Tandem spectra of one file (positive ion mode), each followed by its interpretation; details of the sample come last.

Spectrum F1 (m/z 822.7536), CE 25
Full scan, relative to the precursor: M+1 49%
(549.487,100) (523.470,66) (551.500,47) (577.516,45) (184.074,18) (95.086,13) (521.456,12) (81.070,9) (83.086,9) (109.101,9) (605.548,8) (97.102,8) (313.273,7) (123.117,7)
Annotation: triacylglycerol; TG 48:1; C51H96O6; [M+NH4]+. Only the total of carbons and double bonds is known. tR 20.3 min.
Fragment ions: 81.070 = C6H9+; 83.086 = C6H11+; 95.086 = C7H11+; 97.102 = C7H13+; 109.101 = C8H13+; 123.117 = C9H15+; 313.273 = C19H37O3+; 521.456 = C33H61O4+; 549.487 = C35H65O4+

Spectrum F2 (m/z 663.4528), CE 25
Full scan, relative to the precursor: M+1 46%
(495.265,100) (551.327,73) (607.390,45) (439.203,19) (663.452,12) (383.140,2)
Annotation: Neutral formula C42H63O4P ([M+H]+); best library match Tris(2,4-di-tert-butylphenyl)phosphate, SMILES CC(C)(C)c1ccc(OP(=O)(Oc2ccc(C(C)(C)C)cc2C(C)(C)C)Oc2ccc(C(C)(C)C)cc2C(C)(C)C)c(C(C)(C)C)c1. Belongs to Organic acids and derivatives > Organic phosphoric acids and derivatives. tR 20.3 min.
Fragment ions: 439.203 = C26H32O4P+; 495.265 = C30H40O4P+; 551.327 = C34H48O4P+; 607.390 = C38H56O4P+ (loss of C4H8); 663.452 = C42H64O4P+ (precursor)

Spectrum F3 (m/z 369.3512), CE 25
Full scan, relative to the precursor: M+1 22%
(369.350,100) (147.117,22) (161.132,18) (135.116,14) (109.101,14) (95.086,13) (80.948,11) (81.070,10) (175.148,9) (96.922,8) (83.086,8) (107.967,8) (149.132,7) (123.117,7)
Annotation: Composition C27H45+; not identified further. Likely class: Steroids and steroid derivatives. Estimated probability 1.00. tR 20.3 min.
Fragment ions: 81.070 = C6H9+; 83.086 = C6H11+; 95.086 = C7H11+; 109.101 = C8H13+; 123.117 = C9H15+; 135.116 = C10H15+; 147.117 = C11H15+; 149.132 = C11H17+; 161.132 = C12H17+; 175.148 = C13H19+; 369.350 = C27H45+ (precursor)

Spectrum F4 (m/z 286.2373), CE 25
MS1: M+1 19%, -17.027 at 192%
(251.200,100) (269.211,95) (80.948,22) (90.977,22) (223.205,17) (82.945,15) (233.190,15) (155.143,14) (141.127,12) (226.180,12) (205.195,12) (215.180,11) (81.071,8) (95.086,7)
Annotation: C16H32NO3+; most likely C16H28O3 as [M+NH4]+. No structure assigned. Estimated probability 0.83. tR 20.3 min.
Fragment ions: 81.071 = C6H9+; 95.086 = C7H11+; 141.127 = C9H17O+; 155.143 = C10H19O+; 205.195 = C15H25+ (loss of CH7NO3); 215.180 = C16H23+ (loss of H9NO3); 223.205 = C15H27O+ (loss of CH5NO2); 226.180 = C13H24NO2+ (loss of C3H8O); 233.190 = C16H25O+ (loss of 2 H2O + NH3); 251.200 = C16H27O2+ (loss of H2O + NH3); 269.211 = C16H29O3+ (loss of NH3)

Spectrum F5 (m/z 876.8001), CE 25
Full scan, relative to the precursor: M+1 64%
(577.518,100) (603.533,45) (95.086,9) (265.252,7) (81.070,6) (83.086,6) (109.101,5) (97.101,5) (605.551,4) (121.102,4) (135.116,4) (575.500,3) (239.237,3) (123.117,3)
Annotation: triacylglycerol; TG 52:2; C55H102O6; [M+NH4]+. tR 20.3 min.
Fragment ions: 81.070 = C6H9+; 83.086 = C6H11+; 95.086 = C7H11+; 97.101 = C7H13+; 109.101 = C8H13+; 265.252 = C18H33O+; 577.518 = C37H69O4+; 603.533 = C39H71O4+; 605.551 = C39H73O4+

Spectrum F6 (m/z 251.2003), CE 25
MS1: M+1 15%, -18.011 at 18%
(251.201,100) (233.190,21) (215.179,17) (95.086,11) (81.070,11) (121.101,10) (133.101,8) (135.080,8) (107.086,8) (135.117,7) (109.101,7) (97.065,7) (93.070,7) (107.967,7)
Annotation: Composition C16H27O2+; not identified further. Estimated probability 1.00. tR 20.3 min.
Fragment ions: 81.070 = C6H9+; 93.070 = C7H9+; 95.086 = C7H11+; 97.065 = C6H9O+; 107.086 = C8H11+; 109.101 = C8H13+; 121.101 = C9H13+; 133.101 = C10H13+; 135.080 = C9H11O+; 135.117 = C10H15+; 215.179 = C16H23+ (loss of 2 H2O); 233.190 = C16H25O+ (loss of H2O); 251.201 = C16H27O2+ (precursor)

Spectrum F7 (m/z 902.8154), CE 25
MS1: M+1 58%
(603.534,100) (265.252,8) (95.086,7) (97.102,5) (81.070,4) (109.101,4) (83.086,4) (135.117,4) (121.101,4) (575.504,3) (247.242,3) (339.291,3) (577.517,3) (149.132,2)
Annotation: Lipid: TG 54:3 (C57H104O6, [M+NH4]+). tR 20.3 min.
Fragment ions: 81.070 = C6H9+; 95.086 = C7H11+; 97.102 = C7H13+; 109.101 = C8H13+; 603.534 = C39H71O4+

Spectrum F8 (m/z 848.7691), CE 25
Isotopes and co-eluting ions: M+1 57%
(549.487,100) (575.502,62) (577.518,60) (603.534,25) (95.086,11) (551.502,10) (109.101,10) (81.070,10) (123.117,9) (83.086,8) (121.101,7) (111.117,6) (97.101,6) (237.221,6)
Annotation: triacylglycerol; TG 50:2; C53H98O6; [M+NH4]+. tR 20.3 min.
Fragment ions: 81.070 = C6H9+; 83.086 = C6H11+; 95.086 = C7H11+; 97.101 = C7H13+; 109.101 = C8H13+; 111.117 = C8H15+; 121.101 = C9H13+; 123.117 = C9H15+; 237.221 = C16H29O+; 549.487 = C35H65O4+; 575.502 = C37H67O4+; 577.518 = C37H69O4+; 603.534 = C39H71O4+

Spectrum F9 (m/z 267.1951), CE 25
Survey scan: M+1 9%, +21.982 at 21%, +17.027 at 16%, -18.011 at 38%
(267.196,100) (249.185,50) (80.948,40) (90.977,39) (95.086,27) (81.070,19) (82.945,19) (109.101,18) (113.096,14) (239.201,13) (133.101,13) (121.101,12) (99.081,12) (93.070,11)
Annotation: Composition C16H27O3+; not identified further. Estimated probability 0.95. tR 20.3 min.
Fragment ions: 81.070 = C6H9+; 93.070 = C7H9+; 95.086 = C7H11+; 99.081 = C6H11O+; 109.101 = C8H13+; 113.096 = C7H13O+; 121.101 = C9H13+; 133.101 = C10H13+; 239.201 = C15H27O2+ (loss of CO); 249.185 = C16H25O2+ (loss of H2O); 267.196 = C16H27O3+ (precursor)

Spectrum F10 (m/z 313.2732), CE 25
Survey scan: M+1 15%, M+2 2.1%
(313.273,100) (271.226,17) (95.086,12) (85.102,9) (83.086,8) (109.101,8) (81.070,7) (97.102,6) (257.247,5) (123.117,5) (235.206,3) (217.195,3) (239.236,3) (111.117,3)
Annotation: Composition C19H37O3+; not identified further. Estimated probability 1.00. tR 20.4 min.
Fragment ions: 81.070 = C6H9+; 83.086 = C6H11+; 85.102 = C6H13+; 95.086 = C7H11+; 97.102 = C7H13+; 109.101 = C8H13+; 111.117 = C8H15+; 123.117 = C9H15+; 217.195 = C16H25+ (loss of C3H12O3); 235.206 = C16H27O+ (loss of C3H10O2); 257.247 = C16H33O2+ (loss of C3H4O); 271.226 = C16H31O3+ (loss of C3H6); 313.273 = C19H37O3+ (precursor)

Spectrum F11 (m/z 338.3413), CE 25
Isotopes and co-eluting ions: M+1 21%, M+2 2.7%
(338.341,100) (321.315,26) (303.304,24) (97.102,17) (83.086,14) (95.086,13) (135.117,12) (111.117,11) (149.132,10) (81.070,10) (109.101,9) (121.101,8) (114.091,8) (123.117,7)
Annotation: C22H44NO+; most likely C22H43NO as [M+H]+. No structure assigned. Likely class: Fatty Acyls. Estimated probability 0.98. tR 20.4 min.
Fragment ions: 81.070 = C6H9+; 83.086 = C6H11+; 95.086 = C7H11+; 97.102 = C7H13+; 109.101 = C8H13+; 111.117 = C8H15+; 114.091 = C6H12NO+; 121.101 = C9H13+; 123.117 = C9H15+; 135.117 = C10H15+; 149.132 = C11H17+; 303.304 = C22H39+ (loss of H2O + NH3); 321.315 = C22H41O+ (loss of NH3); 338.341 = C22H44NO+ (precursor)

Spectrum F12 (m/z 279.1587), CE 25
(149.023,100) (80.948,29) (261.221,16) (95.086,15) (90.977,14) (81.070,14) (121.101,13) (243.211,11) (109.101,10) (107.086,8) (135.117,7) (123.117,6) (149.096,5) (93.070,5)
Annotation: C16H23O4+; most likely C16H22O4 as [M+H]+. No structure assigned. Likely class: Benzene and substituted derivatives. Estimated probability 1.00. tR 20.4 min.
Structure candidates for C16H22O4 [M+H]+, most likely first: Dibutyl phthalate, CCCCOC(=O)c1ccccc1C(=O)OCCCC 0.30; Dibutyl terephthalate, CCCCOC(=O)c1ccc(C(=O)OCCCC)cc1 0.04; something else 0.66
Fragment ions: 81.070 = C6H9+; 93.070 = C7H9+; 95.086 = C7H11+; 107.086 = C8H11+; 109.101 = C8H13+; 121.101 = C9H13+; 123.117 = C9H15+; 135.117 = C10H15+; 149.023 = C8H5O3+; 149.096 = C10H13O+

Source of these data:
Organism: Homo sapiens
Instrument: ABI Sciex 6600 TripleTOF
Strain: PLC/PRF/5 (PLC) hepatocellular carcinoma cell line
Genotype: wild type
Material: Cultured cells
This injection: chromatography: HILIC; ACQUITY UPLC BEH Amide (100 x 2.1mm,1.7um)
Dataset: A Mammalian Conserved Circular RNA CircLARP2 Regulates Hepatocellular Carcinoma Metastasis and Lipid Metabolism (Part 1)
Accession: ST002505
